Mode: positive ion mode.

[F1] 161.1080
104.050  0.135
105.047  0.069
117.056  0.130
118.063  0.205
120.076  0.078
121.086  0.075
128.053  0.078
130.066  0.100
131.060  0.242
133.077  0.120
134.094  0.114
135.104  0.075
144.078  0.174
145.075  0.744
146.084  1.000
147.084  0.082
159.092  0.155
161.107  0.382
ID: Ion C10H13N2+, likely [M+H]+ of C10H12N2; structure open. Estimated probability 0.91. It comes off at 11.5 min.
Peak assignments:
- 161.107 = precursor
- 146.084 = C9H10N2+•
- 145.075 = C9H9N2+ (CH4 lost)
- 133.077 = C8H9N2+ (C2H4 lost)
- 131.060 = C8H7N2+ (C2H6 lost)
- 104.050 = C7H6N+ (C3H7N lost)

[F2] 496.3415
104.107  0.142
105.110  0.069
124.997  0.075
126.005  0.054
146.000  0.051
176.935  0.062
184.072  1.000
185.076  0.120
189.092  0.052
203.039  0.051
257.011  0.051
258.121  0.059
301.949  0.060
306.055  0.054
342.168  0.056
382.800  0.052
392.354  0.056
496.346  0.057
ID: Ion formula C24H51NO7P+; adduct and structure open. Estimated probability 0.93. It comes off at 5.9 min.
Peak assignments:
- 342.168 = C13H29NO7P+
- 189.092 = C12H13O2+
- 184.072 = C9H12O4+•
- 146.000 = C4H5NO3P+
- 104.107 = C5H14NO+

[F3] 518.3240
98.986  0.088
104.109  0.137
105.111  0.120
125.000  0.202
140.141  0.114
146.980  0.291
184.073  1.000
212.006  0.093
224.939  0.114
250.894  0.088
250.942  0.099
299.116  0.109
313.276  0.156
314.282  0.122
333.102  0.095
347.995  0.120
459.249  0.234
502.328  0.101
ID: Ion formula C24H50NNaO7P+; adduct and structure open. Another ion of the same compound would help confirm this. Estimated probability 0.98. It comes off at 6.1 min.
Peak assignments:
- 459.249 = C21H41NaO7P+ (C3H9N lost)
- 313.276 = C22H35N+•

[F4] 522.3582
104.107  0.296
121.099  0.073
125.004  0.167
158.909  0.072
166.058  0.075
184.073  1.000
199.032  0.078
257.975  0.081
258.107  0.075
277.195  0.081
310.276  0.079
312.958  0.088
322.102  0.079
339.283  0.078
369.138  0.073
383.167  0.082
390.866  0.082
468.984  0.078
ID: Ion formula C26H53NO7P+; adduct and structure open. Class: Glycerophospholipids. Estimated probability 0.97. It comes off at 6.3 min.
Peak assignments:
- 277.195 = C21H25+
- 184.073 = C5H15NO4P+
- 104.107 = C5H14NO+

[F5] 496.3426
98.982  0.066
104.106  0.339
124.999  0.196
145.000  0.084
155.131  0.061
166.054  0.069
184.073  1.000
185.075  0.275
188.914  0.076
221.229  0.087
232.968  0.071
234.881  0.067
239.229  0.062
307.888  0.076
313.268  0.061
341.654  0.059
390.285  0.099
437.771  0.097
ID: Ion formula C24H51NO7P+; adduct and structure open. Estimated probability 0.99. It comes off at 6.1 min.
Peak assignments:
- 184.073 = C5H15NO4P+
- 124.999 = C2H6O4P+
- 104.106 = C5H14NO+

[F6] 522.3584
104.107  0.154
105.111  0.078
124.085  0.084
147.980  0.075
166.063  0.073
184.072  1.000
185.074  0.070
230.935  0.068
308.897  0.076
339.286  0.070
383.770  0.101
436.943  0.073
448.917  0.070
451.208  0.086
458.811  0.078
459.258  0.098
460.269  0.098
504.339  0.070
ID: Ion formula C26H53NO7P+; adduct and structure open. Class: Glycerophospholipids. Estimated probability 0.95. It comes off at 6.1 min.
Peak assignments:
- 184.072 = C9H12O4+•
- 166.063 = C5H13NO3P+
- 147.980 = C3H3NO4P+
- 104.107 = C5H14NO+

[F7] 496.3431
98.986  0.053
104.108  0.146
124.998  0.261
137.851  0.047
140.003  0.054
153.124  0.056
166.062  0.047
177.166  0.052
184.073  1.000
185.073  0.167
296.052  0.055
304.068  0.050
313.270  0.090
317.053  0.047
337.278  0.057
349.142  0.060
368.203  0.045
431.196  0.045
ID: Ion formula C24H51NO7P+; adduct and structure open. Estimated probability 0.99. It comes off at 6.0 min.
Peak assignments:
- 184.073 = C5H15NO4P+

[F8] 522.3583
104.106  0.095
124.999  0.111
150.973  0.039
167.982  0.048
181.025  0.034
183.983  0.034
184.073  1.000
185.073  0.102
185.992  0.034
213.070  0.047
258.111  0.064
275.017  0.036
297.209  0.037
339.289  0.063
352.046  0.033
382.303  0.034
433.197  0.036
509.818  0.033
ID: Ion formula C26H53NO7P+; adduct and structure open. Estimated probability 1.00. It comes off at 6.2 min.
Peak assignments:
- 339.289 = C21H39O3+
- 258.111 = C8H21NO6P+
- 184.073 = C5H15NO4P+

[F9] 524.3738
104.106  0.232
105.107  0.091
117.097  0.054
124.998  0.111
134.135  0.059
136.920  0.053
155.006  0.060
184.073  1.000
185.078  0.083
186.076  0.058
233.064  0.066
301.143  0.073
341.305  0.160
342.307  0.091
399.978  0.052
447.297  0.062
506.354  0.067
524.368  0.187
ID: Ion formula C26H55NO7P+; adduct and structure open. Estimated probability 0.98. It comes off at 6.8 min.
Peak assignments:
- 524.368 = precursor
- 341.305 = C21H41O3+
- 184.073 = C5H15NO4P+
- 104.106 = C5H14NO+

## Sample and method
Species: Homo sapiens
MS platform: maXis
Sample metadata: method: UPLC-MS/MS, maXis; material: sputum
Study: CF and non-CF sputa UPLC-MS/MS
